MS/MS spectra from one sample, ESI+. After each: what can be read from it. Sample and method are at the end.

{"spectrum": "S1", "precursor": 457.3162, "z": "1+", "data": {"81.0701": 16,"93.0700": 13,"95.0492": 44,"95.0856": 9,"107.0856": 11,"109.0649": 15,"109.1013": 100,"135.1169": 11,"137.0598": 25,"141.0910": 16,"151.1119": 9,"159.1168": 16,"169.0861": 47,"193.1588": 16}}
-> Tentative composition C25H45O7+. tR 623 s.
Fragment ions: 193.1588 C13H21O+ | 169.0861 C9H13O3+ | 159.1168 C12H15+ | 151.1119 C10H15O+ | 141.0910 C8H13O2+ | 137.0598 C8H9O2+ | 135.1169 C10H15+ | 109.1013 C8H13+ | 109.0649 C7H9O+ | 107.0856 C8H11+ | 95.0856 C7H11+ | 95.0492 C6H7O+ | 93.0700 C7H9+ | 81.0701 C6H9+

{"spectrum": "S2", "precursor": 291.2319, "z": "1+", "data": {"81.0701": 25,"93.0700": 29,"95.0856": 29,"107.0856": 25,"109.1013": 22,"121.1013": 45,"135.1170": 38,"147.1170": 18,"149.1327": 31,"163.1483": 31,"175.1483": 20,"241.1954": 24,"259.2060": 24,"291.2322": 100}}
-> Ion formula C19H31O2+; adduct and structure open. tR 677 s.
Fragment ions: 291.2322 C19H31O2+ (precursor) | 259.2060 C18H27O+ (CH4O lost) | 241.1954 C18H25+ (CH6O2 lost) | 175.1483 C13H19+ | 163.1483 C12H19+ | 149.1327 C11H17+ | 147.1170 C11H15+ | 135.1170 C10H15+ | 121.1013 C9H13+ | 109.1013 C8H13+ | 107.0856 C8H11+ | 95.0856 C7H11+ | 93.0700 C7H9+ | 81.0701 C6H9+

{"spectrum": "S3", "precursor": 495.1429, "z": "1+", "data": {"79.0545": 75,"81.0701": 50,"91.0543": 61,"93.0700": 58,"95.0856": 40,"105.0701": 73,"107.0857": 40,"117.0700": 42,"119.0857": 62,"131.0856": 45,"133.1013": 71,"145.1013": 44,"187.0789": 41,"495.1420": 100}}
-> C25H28KO8+ fits the precursor and fragments; [M+K]+ of C25H28O8. Structure not assigned. tR 546 s.
Fragment ions: 495.1420 C25H28KO8+ (precursor) | 145.1013 C11H13+ | 133.1013 C10H13+ | 131.0856 C10H11+ | 119.0857 C9H11+ | 117.0700 C9H9+ | 107.0857 C8H11+ | 105.0701 C8H9+ | 95.0856 C7H11+ | 93.0700 C7H9+ | 91.0543 C7H7+ | 81.0701 C6H9+ | 79.0545 C6H7+

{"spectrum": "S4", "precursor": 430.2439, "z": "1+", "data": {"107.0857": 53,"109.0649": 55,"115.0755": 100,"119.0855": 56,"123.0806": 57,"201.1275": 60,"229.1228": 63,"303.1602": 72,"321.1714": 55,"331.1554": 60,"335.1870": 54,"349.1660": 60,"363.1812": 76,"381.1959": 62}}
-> Ion C21H36NO8+, likely [M+NH4]+ of C21H32O8; structure open. tR 547 s.
Fragment ions: 363.1812 C20H27O6+ (CH9NO2 lost) | 303.1602 C18H23O4+ | 229.1228 C15H17O2+ | 201.1275 C14H17O+ | 123.0806 C8H11O+ | 119.0855 C9H11+ | 115.0755 C6H11O2+ | 109.0649 C7H9O+ | 107.0857 C8H11+

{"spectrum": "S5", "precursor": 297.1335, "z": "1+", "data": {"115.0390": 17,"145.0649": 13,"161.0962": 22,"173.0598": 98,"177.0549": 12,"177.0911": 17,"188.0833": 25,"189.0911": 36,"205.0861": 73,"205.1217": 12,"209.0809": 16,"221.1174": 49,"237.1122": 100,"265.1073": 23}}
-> Ion C15H21O6+, likely [M+H]+ of C15H20O6; structure open. tR 534 s.
Fragment ions: 265.1073 C14H17O5+ (CH4O lost) | 237.1122 C13H17O4+ (C2H4O2 lost) | 221.1174 C13H17O3+ (C2H4O3 lost) | 209.0809 C11H13O4+ (C4H8O2 lost) | 205.1217 C13H17O2+ (C2H4O4 lost) | 205.0861 C12H13O3+ (C3H8O3 lost) | 189.0911 C12H13O2+ | 188.0833 C12H12O2+• | 177.0911 C11H13O2+ | 177.0549 C10H9O3+ | 161.0962 C11H13O+ | 145.0649 C10H9O+ | 115.0390 C5H7O3+

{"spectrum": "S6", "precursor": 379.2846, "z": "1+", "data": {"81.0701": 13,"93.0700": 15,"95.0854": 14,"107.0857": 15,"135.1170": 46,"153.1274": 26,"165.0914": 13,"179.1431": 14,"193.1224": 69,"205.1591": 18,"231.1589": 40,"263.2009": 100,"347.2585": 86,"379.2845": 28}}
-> Ion formula C23H39O4+; adduct and structure open. tR 699 s.
Fragment ions: 379.2845 C23H39O4+ (precursor) | 347.2585 C22H35O3+ (CH4O lost) | 263.2009 C17H27O2+ | 231.1589 C12H23O4+ | 205.1591 C14H21O+ | 193.1224 C12H17O2+ | 179.1431 C12H19O+ | 165.0914 C10H13O2+ | 153.1274 C10H17O+ | 135.1170 C10H15+ | 107.0857 C8H11+ | 95.0854 C7H11+ | 93.0700 C7H9+ | 81.0701 C6H9+

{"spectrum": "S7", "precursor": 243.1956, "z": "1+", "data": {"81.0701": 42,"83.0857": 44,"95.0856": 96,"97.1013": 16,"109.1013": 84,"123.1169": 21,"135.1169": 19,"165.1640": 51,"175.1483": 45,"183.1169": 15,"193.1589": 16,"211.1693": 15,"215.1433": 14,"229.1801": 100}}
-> Ion C14H27O3+, likely [M+H]+ of C14H26O3; structure open. tR 619 s.
Structure candidates for C14H26O3 [M+H]+, most likely first: methyl 11-oxotridecanoate, CCC(=O)CCCCCCCCCC(=O)OC 14% | something else 86%
Fragment ions: 229.1801 C13H25O3+ (CH2 lost) | 211.1693 C13H23O2+ (CH4O lost) | 193.1589 C13H21O+ (CH6O2 lost) | 175.1483 C13H19+ (CH8O3 lost) | 165.1640 C12H21+ (C2H6O3 lost) | 123.1169 C9H15+ | 109.1013 C8H13+ | 97.1013 C7H13+ | 95.0856 C7H11+ | 83.0857 C6H11+ | 81.0701 C6H9+

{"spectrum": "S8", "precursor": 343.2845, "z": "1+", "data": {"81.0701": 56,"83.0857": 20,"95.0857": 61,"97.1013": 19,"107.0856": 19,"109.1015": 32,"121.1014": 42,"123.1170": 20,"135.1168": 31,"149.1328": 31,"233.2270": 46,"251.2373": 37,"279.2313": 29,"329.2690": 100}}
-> Ion C20H39O4+, likely [M+H]+ of C20H38O4; structure open. tR 696 s.
Structure candidates for C20H38O4 [M+H]+, most likely first: Dimethyl octadecanedioate, COC(=O)CCCCCCCCCCCCCCCCC(=O)OC 19% | something else 81%
Fragment ions: 329.2690 C19H37O4+ (CH2 lost) | 279.2313 C18H31O2+ (C2H8O2 lost) | 251.2373 C17H31O+ (C3H8O3 lost) | 233.2270 C17H29+ | 149.1328 C11H17+ | 135.1168 C10H15+ | 123.1170 C9H15+ | 121.1014 C9H13+ | 109.1015 C8H13+ | 107.0856 C8H11+ | 97.1013 C7H13+ | 95.0857 C7H11+ | 83.0857 C6H11+ | 81.0701 C6H9+

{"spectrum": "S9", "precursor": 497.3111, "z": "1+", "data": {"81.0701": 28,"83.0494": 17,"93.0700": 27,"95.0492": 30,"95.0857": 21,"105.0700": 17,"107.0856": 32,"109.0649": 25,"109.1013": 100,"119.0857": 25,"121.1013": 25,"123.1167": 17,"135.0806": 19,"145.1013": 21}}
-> Ion formula C27H45O8+; adduct and structure open. tR 587 s.
Fragment ions: 145.1013 C11H13+ | 135.0806 C9H11O+ | 123.1167 C9H15+ | 121.1013 C9H13+ | 119.0857 C9H11+ | 109.1013 C8H13+ | 109.0649 C7H9O+ | 107.0856 C8H11+ | 105.0700 C8H9+ | 95.0857 C7H11+ | 95.0492 C6H7O+ | 93.0700 C7H9+ | 83.0494 C5H7O+ | 81.0701 C6H9+

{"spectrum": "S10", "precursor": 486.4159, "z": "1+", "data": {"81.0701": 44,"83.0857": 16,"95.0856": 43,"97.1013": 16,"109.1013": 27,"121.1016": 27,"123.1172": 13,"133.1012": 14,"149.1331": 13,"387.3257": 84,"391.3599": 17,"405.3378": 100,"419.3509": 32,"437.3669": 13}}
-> Ion C28H56NO5+, likely [M+NH4]+ of C28H52O5; structure open. tR 719 s.
Fragment ions: 405.3378 C26H45O3+ (C2H11NO2 lost) | 387.3257 C26H43O2+ (C2H13NO3 lost) | 149.1331 C11H17+ | 133.1012 C10H13+ | 123.1172 C9H15+ | 121.1016 C9H13+ | 109.1013 C8H13+ | 97.1013 C7H13+ | 95.0856 C7H11+ | 83.0857 C6H11+ | 81.0701 C6H9+

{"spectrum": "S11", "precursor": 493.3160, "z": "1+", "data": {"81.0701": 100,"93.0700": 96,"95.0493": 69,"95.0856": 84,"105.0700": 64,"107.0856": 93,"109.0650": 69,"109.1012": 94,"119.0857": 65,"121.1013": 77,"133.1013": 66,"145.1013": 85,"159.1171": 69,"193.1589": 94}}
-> Ion formula C28H45O7+; adduct and structure open. tR 620 s.
Fragment ions: 193.1589 C13H21O+ | 159.1171 C12H15+ | 145.1013 C11H13+ | 133.1013 C10H13+ | 121.1013 C9H13+ | 119.0857 C9H11+ | 109.1012 C8H13+ | 109.0650 C7H9O+ | 107.0856 C8H11+ | 105.0700 C8H9+ | 95.0856 C7H11+ | 95.0493 C6H7O+ | 93.0700 C7H9+ | 81.0701 C6H9+

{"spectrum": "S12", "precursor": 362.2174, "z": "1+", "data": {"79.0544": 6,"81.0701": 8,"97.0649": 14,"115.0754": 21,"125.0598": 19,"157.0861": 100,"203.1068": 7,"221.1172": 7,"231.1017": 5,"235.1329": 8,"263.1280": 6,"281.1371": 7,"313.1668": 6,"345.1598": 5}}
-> Ion C17H32NO7+, likely [M+NH4]+ of C17H28O7; structure open. tR 539 s.
Fragment ions: 263.1280 C15H19O4+ (C2H13NO3 lost) | 235.1329 C14H19O3+ | 231.1017 C14H15O3+ | 157.0861 C8H13O3+ | 125.0598 C7H9O2+ | 115.0754 C6H11O2+ | 97.0649 C6H9O+ | 81.0701 C6H9+ | 79.0544 C6H7+

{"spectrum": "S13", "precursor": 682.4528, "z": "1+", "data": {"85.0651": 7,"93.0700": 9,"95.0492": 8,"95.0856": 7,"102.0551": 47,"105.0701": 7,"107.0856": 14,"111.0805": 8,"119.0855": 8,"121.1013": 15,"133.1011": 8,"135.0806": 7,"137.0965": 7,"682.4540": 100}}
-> Ion formula C37H64NO10+; adduct and structure open. tR 514 s.
Fragment ions: 682.4540 C37H64NO10+ (precursor) | 137.0965 C9H13O+ | 135.0806 C9H11O+ | 133.1011 C10H13+ | 121.1013 C9H13+ | 119.0855 C9H11+ | 111.0805 C7H11O+ | 107.0856 C8H11+ | 105.0701 C8H9+ | 102.0551 C4H8NO2+ | 95.0856 C7H11+ | 95.0492 C6H7O+ | 93.0700 C7H9+ | 85.0651 C5H9O+

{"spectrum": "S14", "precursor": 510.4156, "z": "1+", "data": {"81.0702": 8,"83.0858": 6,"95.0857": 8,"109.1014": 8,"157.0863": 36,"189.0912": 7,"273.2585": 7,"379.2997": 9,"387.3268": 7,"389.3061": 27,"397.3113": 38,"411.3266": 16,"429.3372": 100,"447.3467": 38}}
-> Ion C30H56NO5+, likely [M+NH4]+ of C30H52O5; structure open. tR 687 s.
Fragment ions: 447.3467 C28H47O4+ (C2H9NO lost) | 429.3372 C28H45O3+ (C2H11NO2 lost) | 411.3266 C28H43O2+ (C2H13NO3 lost) | 397.3113 C27H41O2+ | 379.2997 C27H39O+ | 273.2585 C20H33+ | 189.0912 C12H13O2+ | 157.0863 C8H13O3+ | 109.1014 C8H13+ | 95.0857 C7H11+ | 83.0858 C6H11+ | 81.0702 C6H9+

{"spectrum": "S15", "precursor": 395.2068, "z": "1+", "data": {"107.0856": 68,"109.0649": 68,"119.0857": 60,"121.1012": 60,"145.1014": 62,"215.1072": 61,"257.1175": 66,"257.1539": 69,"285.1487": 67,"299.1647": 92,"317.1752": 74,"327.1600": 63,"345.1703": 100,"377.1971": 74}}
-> Ion formula C21H31O7+; adduct and structure open. tR 509 s.
Fragment ions: 377.1971 C21H29O6+ (H2O lost) | 345.1703 C20H25O5+ (CH6O2 lost) | 327.1600 C20H23O4+ (CH8O3 lost) | 317.1752 C19H25O4+ (C2H6O3 lost) | 299.1647 C19H23O3+ (C2H8O4 lost) | 285.1487 C18H21O3+ | 257.1539 C17H21O2+ | 215.1072 C14H15O2+ | 145.1014 C11H13+ | 121.1012 C9H13+ | 119.0857 C9H11+ | 109.0649 C7H9O+ | 107.0856 C8H11+

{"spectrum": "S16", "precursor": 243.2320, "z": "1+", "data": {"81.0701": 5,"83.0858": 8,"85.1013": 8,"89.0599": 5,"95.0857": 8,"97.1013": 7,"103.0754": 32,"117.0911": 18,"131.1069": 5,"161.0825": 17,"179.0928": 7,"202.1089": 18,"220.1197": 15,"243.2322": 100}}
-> Ion C15H31O2+, likely [M+H]+ of C15H30O2; structure open. tR 704 s.
Structure candidates for C15H30O2 [M+H]+, most likely first: Methyl tetradecanoate, CCCCCCCCCCCCCC(=O)OC 13% | something else 87%
Fragment ions: 243.2322 C15H31O2+ (precursor) | 131.1069 C7H15O2+ | 117.0911 C6H13O2+ | 103.0754 C5H11O2+ | 97.1013 C7H13+ | 95.0857 C7H11+ | 85.1013 C6H13+ | 83.0858 C6H11+ | 81.0701 C6H9+

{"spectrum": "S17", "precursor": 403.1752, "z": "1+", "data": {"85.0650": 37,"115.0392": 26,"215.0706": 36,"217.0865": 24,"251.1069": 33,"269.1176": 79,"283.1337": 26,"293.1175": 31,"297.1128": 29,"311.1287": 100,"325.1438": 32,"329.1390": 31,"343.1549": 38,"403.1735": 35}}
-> Ion C22H27O7+, likely [M+H]+ of C22H26O7; structure open. tR 548 s.
Fragment ions: 403.1735 C22H27O7+ (precursor) | 343.1549 C20H23O5+ (C2H4O2 lost) | 329.1390 C19H21O5+ (C3H6O2 lost) | 325.1438 C20H21O4+ (C2H6O3 lost) | 311.1287 C19H19O4+ (C3H8O3 lost) | 297.1128 C18H17O4+ | 293.1175 C19H17O3+ | 283.1337 C18H19O3+ | 269.1176 C17H17O3+ | 251.1069 C17H15O2+ | 217.0865 C13H13O3+ | 215.0706 C13H11O3+ | 115.0392 C5H7O3+ | 85.0650 C5H9O+

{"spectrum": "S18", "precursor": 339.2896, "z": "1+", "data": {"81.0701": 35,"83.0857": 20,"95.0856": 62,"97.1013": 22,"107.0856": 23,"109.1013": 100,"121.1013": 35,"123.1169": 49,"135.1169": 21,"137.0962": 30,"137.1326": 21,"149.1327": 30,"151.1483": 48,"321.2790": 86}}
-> Ion formula C21H39O3+; adduct and structure open. tR 651 s.
Fragment ions: 321.2790 C21H37O2+ (H2O lost) | 151.1483 C11H19+ | 149.1327 C11H17+ | 137.1326 C10H17+ | 137.0962 C9H13O+ | 135.1169 C10H15+ | 123.1169 C9H15+ | 121.1013 C9H13+ | 109.1013 C8H13+ | 107.0856 C8H11+ | 97.1013 C7H13+ | 95.0856 C7H11+ | 83.0857 C6H11+ | 81.0701 C6H9+

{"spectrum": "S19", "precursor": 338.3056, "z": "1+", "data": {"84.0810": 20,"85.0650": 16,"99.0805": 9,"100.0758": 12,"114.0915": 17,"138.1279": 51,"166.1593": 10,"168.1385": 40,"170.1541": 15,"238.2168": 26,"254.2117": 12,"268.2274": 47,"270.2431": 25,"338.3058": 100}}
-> Ion formula C21H40NO2+; adduct and structure open. tR 477 s.
Fragment ions: 338.3058 C21H40NO2+ (precursor) | 270.2431 C16H32NO2+ (C5H8 lost) | 268.2274 C16H30NO2+ (C5H10 lost) | 254.2117 C15H28NO2+ (C6H12 lost) | 238.2168 C15H28NO+ | 170.1541 C10H20NO+ | 168.1385 C10H18NO+ | 166.1593 C11H20N+ | 138.1279 C9H16N+ | 114.0915 C6H12NO+ | 100.0758 C5H10NO+ | 99.0805 C6H11O+ | 85.0650 C5H9O+ | 84.0810 C5H10N+

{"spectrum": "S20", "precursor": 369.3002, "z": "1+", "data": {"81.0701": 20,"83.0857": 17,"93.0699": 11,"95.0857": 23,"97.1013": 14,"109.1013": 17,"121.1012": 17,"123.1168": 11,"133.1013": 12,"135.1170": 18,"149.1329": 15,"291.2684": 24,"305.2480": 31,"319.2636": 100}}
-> Ion formula C22H41O4+; adduct and structure open. Likely class: Fatty Acyls. tR 675 s.
Fragment ions: 319.2636 C21H35O2+ (CH6O2 lost) | 305.2480 C20H33O2+ (C2H8O2 lost) | 291.2684 C20H35O+ (C2H6O3 lost) | 149.1329 C11H17+ | 135.1170 C10H15+ | 133.1013 C10H13+ | 123.1168 C9H15+ | 121.1012 C9H13+ | 109.1013 C8H13+ | 97.1013 C7H13+ | 95.0857 C7H11+ | 93.0699 C7H9+ | 83.0857 C6H11+ | 81.0701 C6H9+

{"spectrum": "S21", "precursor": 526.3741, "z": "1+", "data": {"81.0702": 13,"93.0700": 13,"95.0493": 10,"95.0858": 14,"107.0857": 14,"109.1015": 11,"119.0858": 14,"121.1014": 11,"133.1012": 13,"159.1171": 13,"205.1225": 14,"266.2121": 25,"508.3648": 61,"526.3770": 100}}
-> Tentative composition C29H52NO7+. tR 574 s.
Fragment ions: 526.3770 C29H52NO7+ (precursor) | 508.3648 C29H50NO6+ (H2O lost) | 266.2121 C16H28NO2+ | 205.1225 C13H17O2+ | 159.1171 C12H15+ | 133.1012 C10H13+ | 121.1014 C9H13+ | 119.0858 C9H11+ | 109.1015 C8H13+ | 107.0857 C8H11+ | 95.0858 C7H11+ | 95.0493 C6H7O+ | 93.0700 C7H9+ | 81.0702 C6H9+

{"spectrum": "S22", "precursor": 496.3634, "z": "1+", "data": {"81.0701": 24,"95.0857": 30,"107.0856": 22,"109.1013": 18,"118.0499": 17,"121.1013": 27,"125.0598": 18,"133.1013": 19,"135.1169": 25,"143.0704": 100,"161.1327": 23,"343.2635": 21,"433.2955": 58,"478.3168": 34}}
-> Ion C28H50NO6+, likely [M+NH4]+ of C28H46O6; structure open. tR 654 s.
Fragment ions: 433.2955 C26H41O5+ (C2H9NO lost) | 161.1327 C12H17+ | 143.0704 C7H11O3+ | 135.1169 C10H15+ | 133.1013 C10H13+ | 125.0598 C7H9O2+ | 121.1013 C9H13+ | 109.1013 C8H13+ | 107.0856 C8H11+ | 95.0857 C7H11+ | 81.0701 C6H9+

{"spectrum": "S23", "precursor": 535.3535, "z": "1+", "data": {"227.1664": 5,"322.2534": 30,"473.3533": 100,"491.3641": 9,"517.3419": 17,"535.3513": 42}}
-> Tentative composition C33H47N2O4+. tR 475 s.
Fragment ions: 535.3513 C33H47N2O4+ (precursor) | 517.3419 C33H45N2O3+ (H2O lost) | 491.3641 C32H47N2O2+ (CO2 lost) | 473.3533 C32H45N2O+ (CH2O3 lost) | 322.2534 C23H32N+

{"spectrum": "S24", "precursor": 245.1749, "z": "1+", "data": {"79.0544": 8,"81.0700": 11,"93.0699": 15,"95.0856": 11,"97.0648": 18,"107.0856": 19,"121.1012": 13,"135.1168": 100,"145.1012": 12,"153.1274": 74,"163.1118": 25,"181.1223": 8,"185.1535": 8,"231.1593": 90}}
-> Ion C13H25O4+, likely [M+H]+ of C13H24O4; structure open. tR 615 s.
Structure candidates for C13H24O4 [M+H]+, most likely first: Dimethyl undecanedioate, COC(=O)CCCCCCCCCC(=O)OC 14% | 12-methoxy-12-oxododecanoic acid, COC(=O)CCCCCCCCCCC(=O)O 4% | something else 82%
Fragment ions: 231.1593 C12H23O4+ (CH2 lost) | 185.1535 C11H21O2+ (C2H4O2 lost) | 181.1223 C11H17O2+ (C2H8O2 lost) | 163.1118 C11H15O+ (C2H10O3 lost) | 153.1274 C10H17O+ (C3H8O3 lost) | 145.1012 C11H13+ | 135.1168 C10H15+ | 121.1012 C9H13+ | 107.0856 C8H11+ | 97.0648 C6H9O+ | 95.0856 C7H11+ | 93.0699 C7H9+ | 81.0700 C6H9+ | 79.0544 C6H7+

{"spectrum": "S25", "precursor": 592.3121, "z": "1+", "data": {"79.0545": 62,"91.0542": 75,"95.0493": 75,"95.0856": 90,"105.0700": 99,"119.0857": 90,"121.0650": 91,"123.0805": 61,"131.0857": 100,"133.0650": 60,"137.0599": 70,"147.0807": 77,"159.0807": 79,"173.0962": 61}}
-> Ion C31H46NO10+, likely [M+NH4]+ of C31H42O10; structure open. tR 558 s.
Fragment ions: 173.0962 C12H13O+ | 159.0807 C11H11O+ | 147.0807 C10H11O+ | 137.0599 C8H9O2+ | 133.0650 C9H9O+ | 131.0857 C10H11+ | 123.0805 C8H11O+ | 121.0650 C8H9O+ | 119.0857 C9H11+ | 105.0700 C8H9+ | 95.0856 C7H11+ | 95.0493 C6H7O+ | 91.0542 C7H7+ | 79.0545 C6H7+

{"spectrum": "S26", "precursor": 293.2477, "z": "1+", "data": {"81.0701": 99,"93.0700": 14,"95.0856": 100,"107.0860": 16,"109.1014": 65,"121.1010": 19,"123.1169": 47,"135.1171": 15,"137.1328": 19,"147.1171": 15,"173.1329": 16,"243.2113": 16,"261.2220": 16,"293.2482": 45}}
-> Ion formula C19H33O2+; adduct and structure open. tR 691 s.
Fragment ions: 293.2482 C19H33O2+ (precursor) | 261.2220 C18H29O+ (CH4O lost) | 243.2113 C18H27+ (CH6O2 lost) | 147.1171 C11H15+ | 137.1328 C10H17+ | 135.1171 C10H15+ | 123.1169 C9H15+ | 121.1010 C9H13+ | 109.1014 C8H13+ | 107.0860 C8H11+ | 95.0856 C7H11+ | 93.0700 C7H9+ | 81.0701 C6H9+

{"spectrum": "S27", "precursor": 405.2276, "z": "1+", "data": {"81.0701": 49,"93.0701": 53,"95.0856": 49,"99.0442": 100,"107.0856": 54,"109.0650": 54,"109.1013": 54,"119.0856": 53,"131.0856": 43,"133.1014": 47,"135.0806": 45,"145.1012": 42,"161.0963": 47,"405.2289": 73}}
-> Ion formula C23H33O6+; adduct and structure open. tR 579 s.
Fragment ions: 405.2289 C23H33O6+ (precursor) | 161.0963 C11H13O+ | 145.1012 C11H13+ | 135.0806 C9H11O+ | 133.1014 C10H13+ | 131.0856 C10H11+ | 119.0856 C9H11+ | 109.1013 C8H13+ | 109.0650 C7H9O+ | 107.0856 C8H11+ | 99.0442 C5H7O2+ | 95.0856 C7H11+ | 93.0701 C7H9+ | 81.0701 C6H9+

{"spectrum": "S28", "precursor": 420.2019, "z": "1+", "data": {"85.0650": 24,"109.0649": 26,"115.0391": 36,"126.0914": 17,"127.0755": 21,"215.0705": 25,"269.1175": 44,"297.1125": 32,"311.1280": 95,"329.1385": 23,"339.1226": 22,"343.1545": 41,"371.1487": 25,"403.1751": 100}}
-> Ion C22H30NO7+, likely [M+NH4]+ of C22H26O7; structure open. tR 558 s.
Fragment ions: 403.1751 C22H27O7+ (NH3 lost) | 371.1487 C21H23O6+ (CH7NO lost) | 343.1545 C20H23O5+ (C2H7NO2 lost) | 339.1226 C20H19O5+ (C2H11NO2 lost) | 329.1385 C19H21O5+ (C3H9NO2 lost) | 311.1280 C19H19O4+ | 269.1175 C17H17O3+ | 215.0705 C13H11O3+ | 127.0755 C7H11O2+ | 115.0391 C5H7O3+ | 109.0649 C7H9O+ | 85.0650 C5H9O+

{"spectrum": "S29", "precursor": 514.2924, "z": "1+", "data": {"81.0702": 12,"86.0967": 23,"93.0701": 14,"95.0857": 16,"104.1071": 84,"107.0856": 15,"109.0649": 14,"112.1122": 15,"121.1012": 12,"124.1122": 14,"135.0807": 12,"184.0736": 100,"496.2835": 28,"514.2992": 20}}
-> [M+H]+ of LPC 18:5, C26H44NO7P (rule-based lipid annotation). The chain is known only by its carbons and double bonds. tR 571 s.
Fragment ions: 514.2992 C26H45NO7P+ (precursor) | 496.2835 C26H43NO6P+ (H2O lost) | 184.0736 C5H15NO4P+ | 135.0807 C9H11O+ | 124.1122 C8H14N+ | 121.1012 C9H13+ | 112.1122 C7H14N+ | 109.0649 C7H9O+ | 107.0856 C8H11+ | 104.1071 C5H14NO+ | 95.0857 C7H11+ | 93.0701 C7H9+ | 86.0967 C5H12N+ | 81.0702 C6H9+

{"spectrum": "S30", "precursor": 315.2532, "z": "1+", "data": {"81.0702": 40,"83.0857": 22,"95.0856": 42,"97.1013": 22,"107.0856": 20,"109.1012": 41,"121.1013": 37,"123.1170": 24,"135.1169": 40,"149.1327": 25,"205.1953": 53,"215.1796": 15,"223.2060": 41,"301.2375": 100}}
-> Ion C18H35O4+, likely [M+H]+ of C18H34O4; structure open. tR 676 s.
Fragment ions: 301.2375 C17H33O4+ (CH2 lost) | 223.2060 C15H27O+ (C3H8O3 lost) | 215.1796 C16H23+ | 205.1953 C15H25+ | 149.1327 C11H17+ | 135.1169 C10H15+ | 123.1170 C9H15+ | 121.1013 C9H13+ | 109.1012 C8H13+ | 107.0856 C8H11+ | 97.1013 C7H13+ | 95.0856 C7H11+ | 83.0857 C6H11+ | 81.0702 C6H9+

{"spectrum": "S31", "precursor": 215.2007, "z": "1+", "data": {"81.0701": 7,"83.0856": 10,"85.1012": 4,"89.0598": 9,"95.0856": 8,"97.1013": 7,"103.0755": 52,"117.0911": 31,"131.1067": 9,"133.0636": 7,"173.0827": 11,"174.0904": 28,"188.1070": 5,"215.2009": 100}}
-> Ion C13H27O2+, likely [M+H]+ of C13H26O2; structure open. tR 680 s.
Fragment ions: 215.2009 C13H27O2+ (precursor) | 131.1067 C7H15O2+ (C6H12 lost) | 117.0911 C6H13O2+ (C7H14 lost) | 103.0755 C5H11O2+ | 97.1013 C7H13+ | 95.0856 C7H11+ | 85.1012 C6H13+ | 83.0856 C6H11+ | 81.0701 C6H9+

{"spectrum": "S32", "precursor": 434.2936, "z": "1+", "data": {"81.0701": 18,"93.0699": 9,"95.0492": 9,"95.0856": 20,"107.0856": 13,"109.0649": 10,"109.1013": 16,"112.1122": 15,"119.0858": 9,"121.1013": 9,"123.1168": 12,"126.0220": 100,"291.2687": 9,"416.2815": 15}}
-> Ion C22H44NO5S+, likely [M+H]+ of C22H43NO5S; structure open. Likely class: Fatty Acyls. tR 496 s.
Fragment ions: 291.2687 C20H35O+ | 126.0220 C2H8NO3S+ | 123.1168 C9H15+ | 121.1013 C9H13+ | 119.0858 C9H11+ | 112.1122 C7H14N+ | 109.1013 C8H13+ | 109.0649 C7H9O+ | 107.0856 C8H11+ | 95.0856 C7H11+ | 95.0492 C6H7O+ | 93.0699 C7H9+ | 81.0701 C6H9+

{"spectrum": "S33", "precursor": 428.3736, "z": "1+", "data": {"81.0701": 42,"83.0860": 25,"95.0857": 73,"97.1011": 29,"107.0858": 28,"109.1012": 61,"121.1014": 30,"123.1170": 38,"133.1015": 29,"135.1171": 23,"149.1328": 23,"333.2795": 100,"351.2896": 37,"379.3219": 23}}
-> Ion formula C25H50NO4+; adduct and structure open. tR 672 s.
Fragment ions: 379.3219 C24H43O3+ (CH7NO lost) | 351.2896 C22H39O3+ (C3H11NO lost) | 333.2795 C22H37O2+ (C3H13NO2 lost) | 149.1328 C11H17+ | 135.1171 C10H15+ | 133.1015 C10H13+ | 123.1170 C9H15+ | 121.1014 C9H13+ | 109.1012 C8H13+ | 107.0858 C8H11+ | 97.1011 C7H13+ | 95.0857 C7H11+ | 83.0860 C6H11+ | 81.0701 C6H9+

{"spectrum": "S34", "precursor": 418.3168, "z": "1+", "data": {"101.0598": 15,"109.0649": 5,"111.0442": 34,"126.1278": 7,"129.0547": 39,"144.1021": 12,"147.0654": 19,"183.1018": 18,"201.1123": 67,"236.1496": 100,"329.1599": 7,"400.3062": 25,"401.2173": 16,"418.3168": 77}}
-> LDGTS 12:0, C22H43NO6, [M+H]+; lyso-DGTS or lyso-DGTA betaine lipid by its class-specific fragments. Branching and the place of the chain on the backbone are not determined. tR 568 s.
Fragment ions: 418.3168 C22H44NO6+ (precursor) | 400.3062 C22H42NO5+ (H2O lost) | 236.1496 C10H22NO5+ | 201.1123 C10H17O4+ | 183.1018 C10H15O3+ | 147.0654 C6H11O4+ | 144.1021 C7H14NO2+ | 129.0547 C6H9O3+ | 126.1278 C8H16N+ | 111.0442 C6H7O2+ | 109.0649 C7H9O+ | 101.0598 C5H9O2+

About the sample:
Mass spectrometer: Q Exactive
Study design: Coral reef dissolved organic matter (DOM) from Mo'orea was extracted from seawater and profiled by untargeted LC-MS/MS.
Method: Q Exactive LC-MS/MS, PPL extract
Run type: standard
Data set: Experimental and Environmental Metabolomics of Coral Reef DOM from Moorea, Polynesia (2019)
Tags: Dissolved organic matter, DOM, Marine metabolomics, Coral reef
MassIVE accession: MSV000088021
